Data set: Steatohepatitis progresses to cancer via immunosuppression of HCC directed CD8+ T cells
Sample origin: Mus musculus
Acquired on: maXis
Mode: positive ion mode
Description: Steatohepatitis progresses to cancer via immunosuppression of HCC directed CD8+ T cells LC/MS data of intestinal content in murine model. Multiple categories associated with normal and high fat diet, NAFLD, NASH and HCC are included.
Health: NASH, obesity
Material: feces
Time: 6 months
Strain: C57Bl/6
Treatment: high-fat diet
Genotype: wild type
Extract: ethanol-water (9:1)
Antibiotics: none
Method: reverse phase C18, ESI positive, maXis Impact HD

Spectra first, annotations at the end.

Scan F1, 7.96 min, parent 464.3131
(97.1017, 20) = C7H13+; (142.0250, 24) = C2H9NO4P+; (155.0092, 51) = C3H8O5P+; (173.0192, 44) = C3H10O6P+; (198.0497, 16); (292.2991, 487) = C20H38N+; (293.3016, 116); (296.2932, 32) = C19H38NO+; (310.3108, 168) = C20H40NO+; (311.3142, 41);
(327.2888, 112) = C20H39O3+; (390.2731, 44) = C20H41NO4P+ (loss of C3H6O2); (423.2864, 44) = C21H44O6P+ (loss of C2H3N); (446.3033, 62) = C23H45NO5P+ (loss of H2O); (447.3025, 22); (448.3156, 48); (450.3008, 39); (464.3127, 1000) = precursor
Scan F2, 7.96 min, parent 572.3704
(104.1070, 173) = C5H14NO+; (105.1090, 22); (124.9991, 72) = C2H6O4P+; (184.0724, 615) = C5H15NO4P+; (185.0765, 38); (258.1085, 23); (554.3597, 45) = C30H53NO6P+ (loss of H2O); (572.3709, 1000) = precursor
Scan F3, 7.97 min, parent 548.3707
(86.0976, 51) = C5H12N+; (104.1063, 156) = C5H14NO+; (184.0725, 1000) = C5H15NO4P+; (249.9913, 43); (311.1189, 46); (365.3052, 78) = C23H41O3+; (459.2207, 83); (460.2583, 76); (477.2408, 46); (486.2592, 42);
(502.2016, 51); (502.2593, 215); (503.2771, 37); (504.2710, 45); (504.3473, 37); (506.2657, 54); (520.2274, 56); (522.2291, 76); (531.3735, 55); (545.3275, 43);
(546.3525, 76); (548.3679, 437) = precursor
Scan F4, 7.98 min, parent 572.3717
(104.1069, 217) = C5H14NO+; (125.0000, 85) = C2H6O4P+; (184.0728, 840) = C5H15NO4P+; (185.0753, 46); (554.3629, 68) = C30H53NO6P+ (loss of H2O); (572.3707, 1000) = precursor
Scan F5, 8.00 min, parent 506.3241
(86.0964, 47) = C5H12N+; (104.1071, 506) = C5H14NO+; (124.9994, 122) = C2H6O4P+; (166.0636, 42); (184.0724, 1000) = C5H15NO4P+; (327.2881, 36); (365.3061, 105) = C23H41O3+; (492.3460, 58); (506.3232, 184) = precursor
Scan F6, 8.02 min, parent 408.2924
(81.0705, 534) = C6H9+; (83.0855, 59) = C6H11+; (95.0853, 209) = C7H11+; (97.1009, 63) = C7H13+; (107.0852, 104) = C8H11+; (109.1007, 127) = C8H13+; (119.0156, 125) = C4H7O2S+; (121.1013, 197) = C9H13+; (122.1053, 106); (123.1160, 235) = C9H15+;
(135.1160, 207) = C10H15+; (136.0424, 1000) = C4H10NO2S+; (137.0453, 63); (137.1334, 249) = C10H17+; (149.1322, 313) = C11H17+; (150.1375, 61); (163.1492, 86); (175.1487, 61) = C13H19+; (203.1753, 67); (205.1910, 88);
(273.2557, 136) = C20H33+; (408.2911, 665) = precursor
Scan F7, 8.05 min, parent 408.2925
(81.0699, 259) = C6H9+; (83.0851, 42) = C6H11+; (93.0699, 38); (95.0853, 130) = C7H11+; (107.0840, 58) = C8H11+; (109.1014, 137) = C8H13+; (119.0152, 58) = C4H7O2S+; (121.1003, 213) = C9H13+; (123.1162, 152) = C9H15+; (135.1161, 186) = C10H15+;
(136.0419, 1000) = C4H10NO2S+; (137.1316, 147) = C10H17+; (148.0413, 34); (149.1315, 228) = C11H17+; (151.1471, 36); (163.1449, 98); (191.1797, 39); (203.1758, 47); (205.1912, 44); (217.1921, 71);
(273.2545, 113) = C20H33+; (408.2920, 517) = precursor
Scan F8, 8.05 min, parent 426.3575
(85.0292, 303) = C4H5O2+; (97.1019, 12); (139.1109, 13) = C9H15O+; (144.1008, 35) = C7H14NO2+; (165.1662, 11); (256.0753, 10); (265.2609, 26); (284.1565, 10); (309.2885, 10); (319.2002, 12);
(359.1330, 13); (367.2816, 45) = C22H39O4+ (loss of C3H9N); (368.2865, 23); (424.3295, 13); (426.3567, 1000) = precursor
Scan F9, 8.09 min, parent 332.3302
(81.0735, 5); (91.0548, 95) = C7H7+; (92.0578, 8); (240.2674, 171) = C16H34N+ (loss of C7H8); (241.2710, 35); (242.2686, 7); (332.3299, 1000) = precursor
Scan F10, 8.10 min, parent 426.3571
(83.0849, 8) = C6H11+; (85.0287, 147) = C4H5O2+; (86.0315, 7); (144.1011, 26) = C7H14NO2+; (247.2457, 7); (265.2511, 9) = C18H33O+; (367.2865, 16) = C22H39O4+ (loss of C3H9N); (426.3568, 1000) = precursor
Scan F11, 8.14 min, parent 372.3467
(88.0764, 52) = C4H10NO+; (280.2949, 13); (282.3109, 11); (292.3019, 11); (298.3098, 20) = C19H40NO+ (loss of C3H6O2); (310.3094, 170) = C20H40NO+ (loss of C2H6O2); (311.3085, 28); (328.3202, 340) = C20H42NO2+ (loss of C2H4O); (329.3216, 58); (354.3337, 11);
(372.3466, 1000) = precursor
Scan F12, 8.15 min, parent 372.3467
(88.0759, 52) = C4H10NO+; (280.2967, 10) = C19H38N+ (loss of C3H8O3); (282.3181, 8); (292.2963, 16) = C20H38N+ (loss of C2H8O3); (298.3112, 13) = C19H40NO+ (loss of C3H6O2); (299.3145, 9); (310.3108, 132) = C20H40NO+ (loss of C2H6O2); (311.3135, 30); (312.3195, 14); (324.3223, 8);
(328.3208, 239) = C20H42NO2+ (loss of C2H4O); (329.3239, 57); (330.3271, 7); (354.3336, 18) = C22H44NO2+ (loss of H2O); (355.2620, 11); (372.3463, 1000) = precursor
Scan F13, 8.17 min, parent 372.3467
(81.0686, 27) = C6H9+; (88.0756, 90) = C4H10NO+; (90.0553, 36) = C3H8NO2+; (97.0987, 20); (110.1017, 26); (111.1157, 23) = C8H15+; (125.1328, 19) = C9H17+; (193.1702, 21); (268.2331, 19); (280.2946, 52);
(282.3172, 28) = C19H40N+ (loss of C3H6O3); (293.2803, 28) = C20H37O+ (loss of C2H9NO2); (298.3094, 22) = C19H40NO+ (loss of C3H6O2); (308.3315, 20) = C21H42N+ (loss of CH2O2 + H2O); (310.3109, 278) = C20H40NO+ (loss of C2H6O2); (311.3109, 105); (328.3195, 442) = C20H42NO2+ (loss of C2H4O); (329.3220, 72); (330.3313, 29); (354.3493, 41);
(355.2837, 41); (372.3466, 1000) = precursor
Scan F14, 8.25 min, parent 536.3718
(95.0841, 45) = C7H11+; (104.1078, 201) = C5H14NO+; (105.1071, 57); (111.1167, 49) = C8H15+; (135.1147, 102); (161.0998, 50); (184.0734, 1000) = C5H15NO4P+; (185.0785, 49); (194.1632, 44); (195.0015, 165);
(247.2473, 52); (248.2426, 53); (261.2189, 53) = C18H29O+; (265.2534, 117) = C18H33O+; (339.2840, 129); (357.2994, 120) = C21H41O4+; (358.3067, 84); (470.2094, 51); (533.2862, 355); (533.8019, 47);
(534.2931, 112); (536.3727, 858) = precursor
Scan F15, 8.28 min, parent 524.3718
(124.9986, 43) = C2H6O4P+; (184.0728, 1000) = C5H15NO4P+; (185.0759, 56); (524.3715, 659) = precursor
Scan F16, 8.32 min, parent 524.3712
(124.9997, 57) = C2H6O4P+; (184.0724, 1000) = C5H15NO4P+; (185.0747, 51); (341.3036, 324) = C21H41O3+; (342.3077, 63); (524.3702, 788) = precursor
Scan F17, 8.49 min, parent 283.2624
(83.0868, 218); (93.0707, 183) = C7H9+; (97.0655, 186) = C6H9O+; (97.1013, 312) = C7H13+; (104.1081, 226); (109.1011, 233) = C8H13+; (121.1007, 207) = C9H13+; (135.1164, 240) = C10H15+; (143.1057, 203) = C8H15O2+; (149.1330, 219) = C11H17+;
(153.1272, 301) = C10H17O+; (163.1481, 213); (167.1423, 209) = C11H19O+; (177.1650, 183); (181.1585, 325) = C12H21O+; (199.1691, 183) = C12H23O2+ (loss of C6H12); (213.1860, 222) = C13H25O2+ (loss of C5H10); (247.2403, 627) = C18H31+ (loss of 2 H2O); (248.2428, 209); (265.2520, 1000) = C18H33O+ (loss of H2O);
(266.2578, 188); (283.2633, 632) = precursor
Scan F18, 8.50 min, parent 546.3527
(86.0947, 27); (104.1065, 247) = C5H14NO+; (105.1117, 21); (146.9814, 100) = C2H5NaO4P+; (184.0727, 184); (207.9962, 28); (341.3018, 69) = C21H41O3+; (443.2497, 37) = C21H41NaO6P+; (461.2656, 77); (477.2230, 28);
(487.2773, 541) = C23H45NaO7P+ (loss of C3H9N); (488.2798, 86); (489.2852, 17); (524.3608, 35); (543.3485, 72); (543.8452, 34); (544.3179, 24); (544.3433, 31); (544.8024, 20); (546.3519, 1000) = precursor
Scan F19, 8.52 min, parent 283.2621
(83.0848, 144) = C6H11+; (85.1007, 138) = C6H13+; (88.0400, 228); (95.0871, 252); (97.0651, 229) = C6H9O+; (97.1012, 417) = C7H13+; (121.1004, 357) = C9H13+; (135.1151, 293) = C10H15+; (139.1113, 321) = C9H15O+; (143.1041, 146);
(153.1243, 321); (154.9417, 128); (163.1473, 155); (167.1418, 354) = C11H19O+; (177.1621, 203); (195.1725, 130) = C13H23O+ (loss of C5H12O); (209.1883, 130) = C14H25O+ (loss of C4H10O); (227.1999, 196) = C14H27O2+ (loss of C4H8); (247.2399, 556) = C18H31+ (loss of 2 H2O); (265.2524, 1000) = C18H33O+ (loss of H2O);
(266.2556, 216); (283.2616, 354) = precursor
Scan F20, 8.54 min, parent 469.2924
(83.0874, 33); (97.1017, 30); (98.9837, 226) = H4O4P+; (111.1154, 37); (155.0095, 1000) = C3H8O5P+; (156.0144, 34); (157.0160, 32); (173.0194, 312) = C3H10O6P+; (229.0453, 444) = C6H14O7P+; (395.2531, 105) = C19H40O6P+ (loss of C3H6O2);
(428.2139, 36); (466.3380, 33); (467.3285, 33); (469.2920, 554) = precursor

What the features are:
F1 (464.3131): Ion formula C23H47NO6P+; adduct and structure open.
F2 (572.3704): Level 3: LPC 22:4 | C30H54NO7P | [M+H]+. Double-bond position and branching are not determined.
F3 (548.3707): [M+H]+ of LPC 20:2, C28H54NO7P (rule-based lipid annotation). Double-bond position and branching are not determined.
F4 (572.3717): Lipid: LPC 22:4 (C30H54NO7P, [M+H]+).
F5 (506.3241): Ion formula C25H49NO7P+; adduct and structure open. Likely class: Glycerophospholipids.
F6 (408.2924): Ion C24H42NO2S+, likely [M+H]+ of C24H41NO2S; structure open. Likely class: Prenol lipids.
Possible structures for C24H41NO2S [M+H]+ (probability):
COC(=O)C(N)CSCC=C(C)CCC=C(C)CCC=C(C)CCC=C(C)C (33%)
COC(=O)C(CS)NCC=C(C)CCC=C(C)CCC=C(C)CCC=C(C)C (5%)
COC(=O)C(N)CSC(C=C(C)CCC=C(C)C)CC=C(C)CCC=C(C)C (3%)
other (59%)
F7 (408.2925): Ion C24H42NO2S+, likely [M+H]+ of C24H41NO2S; structure open.
Possible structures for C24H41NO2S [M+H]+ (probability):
COC(=O)C(N)CSCC=C(C)CCC=C(C)CCC=C(C)CCC=C(C)C (33%)
COC(=O)C(CS)NCC=C(C)CCC=C(C)CCC=C(C)CCC=C(C)C (5%)
COC(=O)C(N)CSC(C=C(C)CCC=C(C)C)CC=C(C)CCC=C(C)C (3%)
other (59%)
F8 (426.3575): CAR 18:1, C25H47NO4, [M+H]+; acylcarnitine by its class-specific fragments. The chain is known only by its carbons and double bonds.
F9 (332.3302): [M]+ of C23H42N: Benzyl-dimethyl-tetradecylammonium, CCCCCCCCCCCCCC[N+](C)(C)Cc1ccccc1, or an isomer much like it. Likely class: Benzene and substituted derivatives.
Possible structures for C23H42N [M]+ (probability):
Benzyl-dimethyl-tetradecylammonium, CCCCCCCCCCCCCC[N+](C)(C)Cc1ccccc1 (97%)
other (3%)
F10 (426.3571): Ion formula C25H48NO4+; adduct and structure open.
F11 (372.3467): Ion formula C22H46NO3+; adduct and structure open.
F12 (372.3467): Ion formula C22H46NO3+; adduct and structure open.
F13 (372.3467): Ion formula C22H46NO3+; adduct and structure open.
F14 (536.3718): Lipid: LPC 19:1 (C27H54NO7P, [M+H]+). Double-bond position and branching are not determined.
F15 (524.3718): Ion formula C26H55NO7P+; adduct and structure open.
F16 (524.3712): Ion formula C26H55NO7P+; adduct and structure open.
F17 (283.2624): Ion formula C18H35O2+; adduct and structure open.
F18 (546.3527): Tentative: LPC 18:0 (C26H54NO7P, [M+Na]+).
F19 (283.2621): Ion formula C18H35O2+; adduct and structure open.
F20 (469.2924): Lipid LPG O-16:1 (C22H45O8P, [M+H]+); chains and positions are not fixed.
